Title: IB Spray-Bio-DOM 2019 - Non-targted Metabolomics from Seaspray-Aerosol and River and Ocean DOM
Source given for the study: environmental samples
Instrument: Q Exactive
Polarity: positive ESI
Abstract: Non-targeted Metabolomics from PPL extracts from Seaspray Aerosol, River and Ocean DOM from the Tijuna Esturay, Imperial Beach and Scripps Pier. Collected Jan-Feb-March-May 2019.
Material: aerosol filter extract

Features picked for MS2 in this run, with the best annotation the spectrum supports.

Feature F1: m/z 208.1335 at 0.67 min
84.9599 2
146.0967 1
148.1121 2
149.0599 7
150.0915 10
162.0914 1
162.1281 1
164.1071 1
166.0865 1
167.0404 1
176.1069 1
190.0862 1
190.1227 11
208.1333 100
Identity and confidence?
Ion formula C12H18NO2+; adduct and structure open.
Assigned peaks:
  146.0967: C10H12N+
  148.1121: C10H14N+
  149.0599: C9H9O2+
  150.0915: C9H12NO+
  162.0914: C10H12NO+
  162.1281: C11H16N+
  164.1071: C10H14NO+
  166.0865: C9H12NO2+
  176.1069: C11H14NO+
  190.1227: C12H16NO+
  208.1333: precursor

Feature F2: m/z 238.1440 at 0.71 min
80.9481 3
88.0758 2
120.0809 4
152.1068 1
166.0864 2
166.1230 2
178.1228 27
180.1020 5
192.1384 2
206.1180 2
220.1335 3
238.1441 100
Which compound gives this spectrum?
Ion formula C13H20NO3+; adduct and structure open.
Assigned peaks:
  88.0758: C4H10NO+
  120.0809: C8H10N+
  152.1068: C9H14NO+
  166.0864: C9H12NO2+
  166.1230: C10H16NO+
  178.1228: C11H16NO+
  180.1020: C10H14NO2+
  192.1384: C12H18NO+
  206.1180: C12H16NO2+
  220.1335: C13H18NO2+
  238.1441: precursor

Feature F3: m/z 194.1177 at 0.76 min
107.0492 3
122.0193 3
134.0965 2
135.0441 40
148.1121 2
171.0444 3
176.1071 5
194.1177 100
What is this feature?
Likely formula C11H15NO2 ([M+H]+, ion C11H16NO2+).
Assigned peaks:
  107.0492: C7H7O+
  134.0965: C9H12N+
  135.0441: C8H7O2+
  148.1121: C10H14N+
  176.1071: C11H14NO+
  194.1177: precursor
Possible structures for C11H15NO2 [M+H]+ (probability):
  2-phenyl-2-(propylamino)acetic acid, CCCNC(C(=O)O)c1ccccc1, p=0.13
  2-phenyl-2-(trimethylazaniumyl)acetate, C[N+](C)(C)C(C(=O)[O-])c1ccccc1, p=0.07
  something else, p=0.80

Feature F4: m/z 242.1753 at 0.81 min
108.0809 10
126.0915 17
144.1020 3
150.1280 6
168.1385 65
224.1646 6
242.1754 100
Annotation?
Likely formula C13H23NO3 ([M+H]+, ion C13H24NO3+).
Assigned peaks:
  108.0809: C7H10N+
  126.0915: C7H12NO+
  144.1020: C7H14NO2+
  150.1280: C10H16N+
  168.1385: C10H18NO+
  224.1646: C13H22NO2+
  242.1754: precursor

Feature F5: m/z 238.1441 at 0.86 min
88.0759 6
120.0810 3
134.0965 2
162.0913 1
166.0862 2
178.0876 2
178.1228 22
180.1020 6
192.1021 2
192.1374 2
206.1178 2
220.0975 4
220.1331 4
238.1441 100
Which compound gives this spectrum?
Ion formula C13H20NO3+; adduct and structure open.
Assigned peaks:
  88.0759: C4H10NO+
  120.0810: C8H10N+
  134.0965: C9H12N+
  162.0913: C10H12NO+
  166.0862: C9H12NO2+
  178.1228: C11H16NO+
  180.1020: C10H14NO2+
  192.1021: C11H14NO2+
  206.1178: C12H16NO2+
  220.1331: C13H18NO2+
  238.1441: precursor

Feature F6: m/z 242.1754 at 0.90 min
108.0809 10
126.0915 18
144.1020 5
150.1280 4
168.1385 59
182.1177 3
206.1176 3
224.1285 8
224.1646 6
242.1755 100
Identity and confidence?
Likely formula C13H23NO3 ([M+H]+, ion C13H24NO3+).
Assigned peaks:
  108.0809: C7H10N+
  126.0915: C7H12NO+
  144.1020: C7H14NO2+
  150.1280: C10H16N+
  168.1385: C10H18NO+
  182.1177: C10H16NO2+
  224.1646: C13H22NO2+
  242.1755: precursor

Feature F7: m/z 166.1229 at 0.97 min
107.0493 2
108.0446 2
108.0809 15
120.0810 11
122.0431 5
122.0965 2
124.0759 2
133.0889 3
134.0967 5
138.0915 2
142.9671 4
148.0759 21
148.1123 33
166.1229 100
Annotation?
Ion formula C10H16NO+; adduct and structure open.
Assigned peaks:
  107.0493: C7H7O+
  108.0446: C6H6NO+
  108.0809: C7H10N+
  120.0810: C8H10N+
  122.0965: C8H12N+
  124.0759: C7H10NO+
  134.0967: C9H12N+
  138.0915: C8H12NO+
  148.1123: C10H14N+
  166.1229: precursor

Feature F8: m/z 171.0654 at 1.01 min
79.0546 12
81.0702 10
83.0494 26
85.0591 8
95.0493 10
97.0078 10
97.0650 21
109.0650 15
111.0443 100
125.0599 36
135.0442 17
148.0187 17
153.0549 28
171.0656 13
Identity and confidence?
Ion formula C8H11O4+; adduct and structure open.
Assigned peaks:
  79.0546: C6H7+
  81.0702: C6H9+
  83.0494: C5H7O+
  95.0493: C6H7O+
  97.0650: C6H9O+
  109.0650: C7H9O+
  111.0443: C6H7O2+
  125.0599: C7H9O2+
  135.0442: C8H7O2+
  153.0549: C8H9O3+
  171.0656: precursor

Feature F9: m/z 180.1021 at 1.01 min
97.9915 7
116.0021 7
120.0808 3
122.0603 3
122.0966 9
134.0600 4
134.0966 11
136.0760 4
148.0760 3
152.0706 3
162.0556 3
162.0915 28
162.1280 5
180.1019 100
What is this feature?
Ion formula C10H14NO2+; adduct and structure open.
Assigned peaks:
  120.0808: C8H10N+
  122.0603: C7H8NO+
  122.0966: C8H12N+
  134.0600: C8H8NO+
  134.0966: C9H12N+
  136.0760: C8H10NO+
  148.0760: C9H10NO+
  152.0706: C8H10NO2+
  162.0915: C10H12NO+
  180.1019: precursor

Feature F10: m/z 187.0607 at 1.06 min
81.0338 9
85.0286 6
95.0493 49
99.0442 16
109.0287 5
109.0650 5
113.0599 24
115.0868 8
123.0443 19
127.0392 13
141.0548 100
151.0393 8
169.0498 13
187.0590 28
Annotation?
Ion formula C8H11O5+; adduct and structure open.
Assigned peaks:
  81.0338: C5H5O+
  85.0286: C4H5O2+
  95.0493: C6H7O+
  99.0442: C5H7O2+
  109.0287: C6H5O2+
  109.0650: C7H9O+
  113.0599: C6H9O2+
  123.0443: C7H7O2+
  127.0392: C6H7O3+
  141.0548: C7H9O3+
  151.0393: C8H7O3+
  169.0498: C8H9O4+
  187.0590: precursor

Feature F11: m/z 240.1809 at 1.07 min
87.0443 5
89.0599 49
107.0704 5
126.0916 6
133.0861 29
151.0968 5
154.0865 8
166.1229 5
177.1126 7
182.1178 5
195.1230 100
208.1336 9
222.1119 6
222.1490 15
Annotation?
Likely formula C10H22O5 ([M+NH4]+, ion C10H26NO5+).
Assigned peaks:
  87.0443: C4H7O2+
  89.0599: C4H9O2+
  107.0704: C4H11O3+
  151.0968: C6H15O4+
  177.1126: C8H17O4+
  195.1230: C8H19O5+
Possible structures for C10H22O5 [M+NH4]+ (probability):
  3,6,9,12-Tetraoxatetradecan-1-ol, CCOCCOCCOCCOCCO, p=0.43
  something else, p=0.57

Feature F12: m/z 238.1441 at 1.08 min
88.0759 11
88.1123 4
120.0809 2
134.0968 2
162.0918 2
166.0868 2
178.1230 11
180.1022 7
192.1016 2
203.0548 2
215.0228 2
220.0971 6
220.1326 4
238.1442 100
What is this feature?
Ion formula C13H20NO3+; adduct and structure open.
Assigned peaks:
  88.0759: C4H10NO+
  88.1123: C5H14N+
  120.0809: C8H10N+
  134.0968: C9H12N+
  162.0918: C10H12NO+
  166.0868: C9H12NO2+
  178.1230: C11H16NO+
  180.1022: C10H14NO2+
  192.1016: C11H14NO2+
  220.1326: C13H18NO2+
  238.1442: precursor

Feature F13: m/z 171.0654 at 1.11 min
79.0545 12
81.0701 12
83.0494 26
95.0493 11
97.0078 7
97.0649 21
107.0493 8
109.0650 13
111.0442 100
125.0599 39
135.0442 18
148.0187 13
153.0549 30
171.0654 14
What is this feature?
Ion formula C8H11O4+; adduct and structure open.
Assigned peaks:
  79.0545: C6H7+
  81.0701: C6H9+
  83.0494: C5H7O+
  95.0493: C6H7O+
  97.0649: C6H9O+
  107.0493: C7H7O+
  109.0650: C7H9O+
  111.0442: C6H7O2+
  125.0599: C7H9O2+
  135.0442: C8H7O2+
  153.0549: C8H9O3+
  171.0654: precursor

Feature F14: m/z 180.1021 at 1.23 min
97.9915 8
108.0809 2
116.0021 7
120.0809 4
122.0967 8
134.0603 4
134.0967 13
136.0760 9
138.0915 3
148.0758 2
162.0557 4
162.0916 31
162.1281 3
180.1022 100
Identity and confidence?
Ion formula C10H14NO2+; adduct and structure open.
Assigned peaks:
  108.0809: C7H10N+
  120.0809: C8H10N+
  122.0967: C8H12N+
  134.0603: C8H8NO+
  134.0967: C9H12N+
  136.0760: C8H10NO+
  138.0915: C8H12NO+
  148.0758: C9H10NO+
  162.0916: C10H12NO+
  180.1022: precursor

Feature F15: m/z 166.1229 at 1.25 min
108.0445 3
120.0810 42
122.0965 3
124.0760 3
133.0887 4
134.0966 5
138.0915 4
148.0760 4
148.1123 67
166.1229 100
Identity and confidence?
Ion formula C10H16NO+; adduct and structure open.
Assigned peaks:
  108.0445: C6H6NO+
  120.0810: C8H10N+
  122.0965: C8H12N+
  124.0760: C7H10NO+
  134.0966: C9H12N+
  138.0915: C8H12NO+
  148.1123: C10H14N+
  166.1229: precursor

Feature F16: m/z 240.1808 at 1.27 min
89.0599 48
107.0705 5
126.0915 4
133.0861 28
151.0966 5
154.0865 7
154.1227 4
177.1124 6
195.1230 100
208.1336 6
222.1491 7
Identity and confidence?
Likely formula C10H22O5 ([M+NH4]+, ion C10H26NO5+).
Assigned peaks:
  89.0599: C4H9O2+
  107.0705: C4H11O3+
  151.0966: C6H15O4+
  154.1227: C9H16NO+
  177.1124: C8H17O4+
  195.1230: C8H19O5+
Possible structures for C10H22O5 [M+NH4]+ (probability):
  3,6,9,12-Tetraoxatetradecan-1-ol, CCOCCOCCOCCOCCO, p=0.43
  something else, p=0.57

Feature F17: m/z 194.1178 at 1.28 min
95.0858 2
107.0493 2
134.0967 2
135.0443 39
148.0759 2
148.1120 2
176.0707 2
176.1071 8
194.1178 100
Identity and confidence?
Likely formula C11H15NO2 ([M+H]+, ion C11H16NO2+).
Assigned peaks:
  95.0858: C7H11+
  107.0493: C7H7O+
  134.0967: C9H12N+
  135.0443: C8H7O2+
  148.0759: C9H10NO+
  148.1120: C10H14N+
  176.1071: C11H14NO+
  194.1178: precursor
Possible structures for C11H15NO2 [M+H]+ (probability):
  2-phenyl-2-(propylamino)acetic acid, CCCNC(C(=O)O)c1ccccc1, p=0.13
  2-phenyl-2-(trimethylazaniumyl)acetate, C[N+](C)(C)C(C(=O)[O-])c1ccccc1, p=0.07
  something else, p=0.80

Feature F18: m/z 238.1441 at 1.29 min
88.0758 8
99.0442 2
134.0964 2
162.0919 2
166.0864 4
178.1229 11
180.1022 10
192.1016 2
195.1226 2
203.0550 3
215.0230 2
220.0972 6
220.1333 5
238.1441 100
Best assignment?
Ion formula C13H20NO3+; adduct and structure open.
Assigned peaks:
  88.0758: C4H10NO+
  99.0442: C5H7O2+
  134.0964: C9H12N+
  162.0919: C10H12NO+
  166.0864: C9H12NO2+
  178.1229: C11H16NO+
  180.1022: C10H14NO2+
  192.1016: C11H14NO2+
  220.1333: C13H18NO2+
  238.1441: precursor

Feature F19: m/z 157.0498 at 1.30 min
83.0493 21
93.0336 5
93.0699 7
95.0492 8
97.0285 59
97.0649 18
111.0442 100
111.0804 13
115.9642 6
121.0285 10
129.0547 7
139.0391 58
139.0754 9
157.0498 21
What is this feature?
Ion formula C7H9O4+; adduct and structure open.
Assigned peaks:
  83.0493: C5H7O+
  93.0336: C6H5O+
  95.0492: C6H7O+
  97.0285: C5H5O2+
  111.0442: C6H7O2+
  121.0285: C7H5O2+
  129.0547: C6H9O3+
  139.0391: C7H7O3+
  157.0498: precursor

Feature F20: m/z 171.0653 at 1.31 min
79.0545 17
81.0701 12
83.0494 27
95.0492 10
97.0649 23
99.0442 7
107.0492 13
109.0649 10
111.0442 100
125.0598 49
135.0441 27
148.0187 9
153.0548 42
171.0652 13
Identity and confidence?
Ion formula C8H11O4+; adduct and structure open.
Assigned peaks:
  79.0545: C6H7+
  81.0701: C6H9+
  83.0494: C5H7O+
  95.0492: C6H7O+
  97.0649: C6H9O+
  99.0442: C5H7O2+
  107.0492: C7H7O+
  109.0649: C7H9O+
  111.0442: C6H7O2+
  125.0598: C7H9O2+
  135.0441: C8H7O2+
  153.0548: C8H9O3+
  171.0652: precursor
